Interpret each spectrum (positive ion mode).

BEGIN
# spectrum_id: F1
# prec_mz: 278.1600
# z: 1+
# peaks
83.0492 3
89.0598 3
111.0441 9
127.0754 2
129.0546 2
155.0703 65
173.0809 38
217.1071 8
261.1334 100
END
Ion formula C12H24NO6+; adduct and structure open. Estimated probability 1.00. Elutes at 5.2 min.

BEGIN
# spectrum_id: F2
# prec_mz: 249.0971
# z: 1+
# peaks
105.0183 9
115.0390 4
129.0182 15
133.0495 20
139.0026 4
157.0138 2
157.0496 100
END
Fragments: 157.0496 C7H9O4+, 133.0495 C5H9O4+, 129.0182 C5H5O4+. Ion C10H17O7+, likely [M+H]+ of C10H16O7; structure open. Estimated probability 1.00. Elutes at 4.7 min.
Structure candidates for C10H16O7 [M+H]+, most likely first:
  5-ethoxy-3-ethoxycarbonyl-3-hydroxy-5-oxopentanoic acid, CCOC(=O)CC(O)(CC(=O)O)C(=O)OCC (19%)
  CCOC(=O)CC(O)(CC(=O)OCC)C(=O)O (16%)
  something else (65%)

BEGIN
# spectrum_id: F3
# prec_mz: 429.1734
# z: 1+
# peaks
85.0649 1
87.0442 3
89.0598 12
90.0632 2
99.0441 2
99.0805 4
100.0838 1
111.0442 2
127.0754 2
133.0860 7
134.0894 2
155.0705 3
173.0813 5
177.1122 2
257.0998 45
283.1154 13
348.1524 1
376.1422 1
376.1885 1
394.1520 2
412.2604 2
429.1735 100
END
Fragment formulas: 283.1154 C12H20NaO6+, 257.0998 C10H18NaO6+, 133.0860 C6H13O3+, 89.0598 C4H9O2+. Ion C18H30NaO10+, likely [M+Na]+ of C18H30O10; structure open. Likely class: Carboxylic acids and derivatives. Estimated probability 0.94. Elutes at 6.0 min.
Structure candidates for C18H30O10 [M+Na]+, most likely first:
  O=C(O)CCCCC(=O)OCCOCCOCCOC(=O)CCCCC(=O)O (38%)
  something else (62%)

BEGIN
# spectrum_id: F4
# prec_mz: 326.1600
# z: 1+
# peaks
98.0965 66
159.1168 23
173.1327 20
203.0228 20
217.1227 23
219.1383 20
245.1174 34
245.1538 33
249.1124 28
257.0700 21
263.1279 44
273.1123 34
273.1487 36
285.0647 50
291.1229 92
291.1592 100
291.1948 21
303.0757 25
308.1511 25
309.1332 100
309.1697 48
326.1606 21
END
Ion formula C16H24NO6+; adduct and structure open. Estimated probability 1.00. Elutes at 6.2 min.

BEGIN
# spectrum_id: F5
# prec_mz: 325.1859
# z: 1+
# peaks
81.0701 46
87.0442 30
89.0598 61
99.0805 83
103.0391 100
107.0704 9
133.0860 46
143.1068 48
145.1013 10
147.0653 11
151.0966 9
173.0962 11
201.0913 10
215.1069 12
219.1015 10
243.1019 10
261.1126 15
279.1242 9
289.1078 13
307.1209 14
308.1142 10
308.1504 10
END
Fragment formulas: 103.0391 C4H7O3+, 99.0805 C6H11O+. Ion C14H29O8+, likely [M+H]+ of C14H28O8; structure open. Estimated probability 0.91. Elutes at 4.4 min.

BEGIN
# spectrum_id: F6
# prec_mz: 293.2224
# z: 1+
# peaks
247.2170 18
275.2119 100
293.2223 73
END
Ion C17H29N2O2+, likely [M+H]+ of C17H28N2O2; structure open. Estimated probability 0.83. Elutes at 6.6 min.

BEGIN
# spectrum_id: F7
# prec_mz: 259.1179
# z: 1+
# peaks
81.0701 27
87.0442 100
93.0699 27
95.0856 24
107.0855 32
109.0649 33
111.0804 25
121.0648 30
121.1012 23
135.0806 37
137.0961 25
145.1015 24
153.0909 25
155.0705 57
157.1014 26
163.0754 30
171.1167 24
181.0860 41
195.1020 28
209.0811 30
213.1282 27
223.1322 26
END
Fragment formulas: 181.0860 C10H13O3+, 155.0705 C8H11O3+, 135.0806 C9H11O+, 109.0649 C7H9O+, 107.0855 C8H11+, 87.0442 C4H7O2+. Ion C12H19O6+, likely [M+H]+ of C12H18O6; structure open. Estimated probability 0.94. Elutes at 5.1 min.
Structure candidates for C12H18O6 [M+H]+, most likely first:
  CC(=O)C1(C)CC2(O)OC(C)(C(C)=O)OC2(C)O1 (16%)
  something else (84%)

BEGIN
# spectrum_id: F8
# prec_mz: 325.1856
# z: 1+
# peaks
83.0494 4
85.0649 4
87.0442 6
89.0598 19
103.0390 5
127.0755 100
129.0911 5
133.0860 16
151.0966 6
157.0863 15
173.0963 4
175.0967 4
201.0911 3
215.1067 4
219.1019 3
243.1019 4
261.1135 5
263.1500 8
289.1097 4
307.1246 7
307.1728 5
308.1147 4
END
Ion C14H29O8+, likely [M+H]+ of C14H28O8; structure open. Estimated probability 0.95. Elutes at 4.0 min.

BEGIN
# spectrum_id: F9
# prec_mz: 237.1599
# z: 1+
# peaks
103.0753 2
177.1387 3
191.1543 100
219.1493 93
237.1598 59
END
Fragments: 219.1493 C13H19N2O+, 191.1543 C12H19N2+. Ion C13H21N2O2+, likely [M+H]+ of C13H20N2O2; structure open. Estimated probability 0.78. Elutes at 3.9 min.

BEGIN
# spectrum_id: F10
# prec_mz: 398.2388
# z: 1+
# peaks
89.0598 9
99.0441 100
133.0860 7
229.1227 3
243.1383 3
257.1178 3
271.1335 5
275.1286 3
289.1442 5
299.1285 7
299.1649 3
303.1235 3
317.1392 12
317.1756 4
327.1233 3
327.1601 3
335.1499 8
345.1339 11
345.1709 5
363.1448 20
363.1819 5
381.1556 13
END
Peaks explained: 133.0860 C6H13O3+, 99.0441 C5H7O2+, 89.0598 C4H9O2+. Ion C17H36NO9+, likely [M+NH4]+ of C17H32O9; structure open. Estimated probability 0.97. Elutes at 5.0 min.
Structure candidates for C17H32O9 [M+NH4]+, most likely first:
  C=CC(=O)OCCOCCOCCOCCOCCOCCOCCO (44%)
  something else (56%)

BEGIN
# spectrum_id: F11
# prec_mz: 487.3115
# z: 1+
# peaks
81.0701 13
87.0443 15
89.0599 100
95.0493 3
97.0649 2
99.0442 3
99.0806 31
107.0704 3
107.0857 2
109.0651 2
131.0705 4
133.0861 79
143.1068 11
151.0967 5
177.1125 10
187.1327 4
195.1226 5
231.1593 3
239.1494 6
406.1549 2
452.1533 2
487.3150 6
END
Assigned ions: 133.0861 C6H13O3+, 89.0599 C4H9O2+. Ion formula C22H47O11+; adduct and structure open. Likely class: Organooxygen compounds. Estimated probability 0.98. Elutes at 5.2 min.

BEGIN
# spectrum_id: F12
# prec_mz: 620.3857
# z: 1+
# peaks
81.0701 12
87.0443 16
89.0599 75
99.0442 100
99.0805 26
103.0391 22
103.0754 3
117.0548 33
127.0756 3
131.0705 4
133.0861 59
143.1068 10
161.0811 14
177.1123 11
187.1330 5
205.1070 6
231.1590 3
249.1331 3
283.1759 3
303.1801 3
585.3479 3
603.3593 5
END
Ion C27H58NO14+, likely [M+NH4]+ of C27H54O14; structure open. Estimated probability 0.95. Elutes at 5.8 min.

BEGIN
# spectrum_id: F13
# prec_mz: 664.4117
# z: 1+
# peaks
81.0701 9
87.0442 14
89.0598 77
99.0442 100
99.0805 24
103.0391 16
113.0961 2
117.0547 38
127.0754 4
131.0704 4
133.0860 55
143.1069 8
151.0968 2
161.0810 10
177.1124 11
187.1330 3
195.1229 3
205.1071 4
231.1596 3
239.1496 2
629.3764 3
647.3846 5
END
Ion C29H62NO15+, likely [M+NH4]+ of C29H58O15; structure open. Estimated probability 0.96. Elutes at 5.8 min.

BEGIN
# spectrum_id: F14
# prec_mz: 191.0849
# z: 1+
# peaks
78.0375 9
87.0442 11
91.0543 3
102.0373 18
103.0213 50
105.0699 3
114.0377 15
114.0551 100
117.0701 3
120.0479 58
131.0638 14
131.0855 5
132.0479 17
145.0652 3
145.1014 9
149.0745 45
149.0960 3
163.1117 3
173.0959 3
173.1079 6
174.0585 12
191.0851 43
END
Peaks explained: 149.0745 C5H13N2OS+, 132.0479 C5H10NOS+, 120.0479 C4H10NOS+, 114.0551 C5H8NO2+, 103.0213 C4H7OS+, 102.0373 C4H8NS+. Ion formula C7H15N2O2S+; adduct and structure open. Likely class: Carboxylic acids and derivatives. Estimated probability 1.00. Elutes at 3.8 min.

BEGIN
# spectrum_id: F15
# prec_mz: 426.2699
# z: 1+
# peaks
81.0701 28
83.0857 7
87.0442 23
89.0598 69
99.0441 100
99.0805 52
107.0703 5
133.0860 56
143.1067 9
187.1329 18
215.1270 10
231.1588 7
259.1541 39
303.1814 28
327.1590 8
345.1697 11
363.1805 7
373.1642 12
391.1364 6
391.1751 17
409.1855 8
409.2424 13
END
Ion C19H40NO9+, likely [M+NH4]+ of C19H36O9; structure open. Estimated probability 0.90. Elutes at 6.3 min.

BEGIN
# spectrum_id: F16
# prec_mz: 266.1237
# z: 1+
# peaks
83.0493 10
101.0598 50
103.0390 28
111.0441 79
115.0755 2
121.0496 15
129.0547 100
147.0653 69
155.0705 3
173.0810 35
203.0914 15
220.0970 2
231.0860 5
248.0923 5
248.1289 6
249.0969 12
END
Fragments: 147.0653 C6H11O4+, 129.0547 C6H9O3+, 111.0441 C6H7O2+. Ion formula C10H20NO7+; adduct and structure open. Estimated probability 1.00. Elutes at 3.7 min.

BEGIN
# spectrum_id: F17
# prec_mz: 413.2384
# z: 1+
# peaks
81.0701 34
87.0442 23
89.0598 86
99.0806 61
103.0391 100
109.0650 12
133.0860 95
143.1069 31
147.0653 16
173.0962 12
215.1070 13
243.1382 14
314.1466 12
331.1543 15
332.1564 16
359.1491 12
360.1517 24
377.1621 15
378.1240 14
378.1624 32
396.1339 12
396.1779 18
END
Ion C18H37O10+, likely [M+H]+ of C18H36O10; structure open. Estimated probability 0.96. Elutes at 4.9 min.

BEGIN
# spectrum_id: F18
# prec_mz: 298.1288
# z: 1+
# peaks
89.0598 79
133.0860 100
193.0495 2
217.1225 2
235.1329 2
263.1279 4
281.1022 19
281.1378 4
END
Ion C14H20NO6+, likely [M+NH4]+ of C14H16O6; structure open. Estimated probability 0.74. Elutes at 6.2 min.
Structure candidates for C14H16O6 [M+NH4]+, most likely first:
  O=C1OCCOCCOCCOC(=O)c2ccccc21 (in silico) (13%)
  O=C1OCCOCCOCCOC(=O)c2cccc1c2 (8%)
  O=C1OCCOCCOCCOC(=O)c2ccc1cc2 (4%)
  something else (75%)

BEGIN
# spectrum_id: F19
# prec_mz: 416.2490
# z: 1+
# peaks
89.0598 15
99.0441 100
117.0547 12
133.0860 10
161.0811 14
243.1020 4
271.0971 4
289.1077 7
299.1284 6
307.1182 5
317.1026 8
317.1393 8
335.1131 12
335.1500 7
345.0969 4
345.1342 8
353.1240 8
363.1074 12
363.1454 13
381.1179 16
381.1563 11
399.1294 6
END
Ion C17H38NO10+, likely [M+NH4]+ of C17H34O10; structure open. Estimated probability 0.97. Elutes at 3.9 min.

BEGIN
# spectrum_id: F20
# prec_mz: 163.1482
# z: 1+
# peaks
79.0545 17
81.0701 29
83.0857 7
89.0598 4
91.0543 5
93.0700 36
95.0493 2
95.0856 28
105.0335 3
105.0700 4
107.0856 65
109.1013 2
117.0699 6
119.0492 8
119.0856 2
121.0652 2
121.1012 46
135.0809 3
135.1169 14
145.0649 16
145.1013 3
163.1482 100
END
Ion formula C12H19+; adduct and structure open. Estimated probability 1.00. Elutes at 6.8 min.

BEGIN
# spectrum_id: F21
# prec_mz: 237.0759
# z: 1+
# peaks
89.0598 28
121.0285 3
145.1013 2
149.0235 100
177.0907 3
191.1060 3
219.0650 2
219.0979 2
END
Assigned ions: 149.0235 C8H5O3+, 89.0598 C4H9O2+. Ion formula C12H13O5+; adduct and structure open. Estimated probability 1.00. Elutes at 4.5 min.

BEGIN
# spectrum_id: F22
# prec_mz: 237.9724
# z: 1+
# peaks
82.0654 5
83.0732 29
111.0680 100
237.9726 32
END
No annotation. Elutes at 5.1 min.

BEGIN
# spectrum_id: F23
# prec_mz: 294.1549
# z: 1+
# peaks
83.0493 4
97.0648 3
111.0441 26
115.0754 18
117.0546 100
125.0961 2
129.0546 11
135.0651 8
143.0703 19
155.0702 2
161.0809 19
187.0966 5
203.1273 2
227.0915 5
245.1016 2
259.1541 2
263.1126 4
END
Fragment formulas: 143.0703 C7H11O3+, 117.0546 C5H9O3+, 111.0441 C6H7O2+. Ion C12H24NO7+, likely [M+NH4]+ of C12H20O7; structure open. Estimated probability 0.99. Elutes at 6.5 min.

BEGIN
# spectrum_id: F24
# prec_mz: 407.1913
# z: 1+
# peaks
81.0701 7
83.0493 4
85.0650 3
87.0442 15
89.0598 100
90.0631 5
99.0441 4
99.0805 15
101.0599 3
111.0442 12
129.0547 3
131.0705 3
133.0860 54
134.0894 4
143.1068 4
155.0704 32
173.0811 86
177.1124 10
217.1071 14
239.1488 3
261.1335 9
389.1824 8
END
Ion formula C18H31O10+; adduct and structure open. Likely class: Carboxylic acids and derivatives. Estimated probability 0.97. Elutes at 6.0 min.

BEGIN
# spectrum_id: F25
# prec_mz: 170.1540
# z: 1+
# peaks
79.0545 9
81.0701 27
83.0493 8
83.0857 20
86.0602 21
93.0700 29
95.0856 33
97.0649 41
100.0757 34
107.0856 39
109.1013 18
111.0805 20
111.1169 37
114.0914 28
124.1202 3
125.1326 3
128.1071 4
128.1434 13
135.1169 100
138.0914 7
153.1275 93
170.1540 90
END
Fragment formulas: 153.1275 C10H17O+, 135.1169 C10H15+, 111.1169 C8H15+, 107.0856 C8H11+, 100.0757 C5H10NO+, 97.0649 C6H9O+. Ion formula C10H20NO+; adduct and structure open. Estimated probability 1.00. Elutes at 5.1 min.

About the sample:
Source given for the study: environmental samples
MS platform: Q Exactive
Preparation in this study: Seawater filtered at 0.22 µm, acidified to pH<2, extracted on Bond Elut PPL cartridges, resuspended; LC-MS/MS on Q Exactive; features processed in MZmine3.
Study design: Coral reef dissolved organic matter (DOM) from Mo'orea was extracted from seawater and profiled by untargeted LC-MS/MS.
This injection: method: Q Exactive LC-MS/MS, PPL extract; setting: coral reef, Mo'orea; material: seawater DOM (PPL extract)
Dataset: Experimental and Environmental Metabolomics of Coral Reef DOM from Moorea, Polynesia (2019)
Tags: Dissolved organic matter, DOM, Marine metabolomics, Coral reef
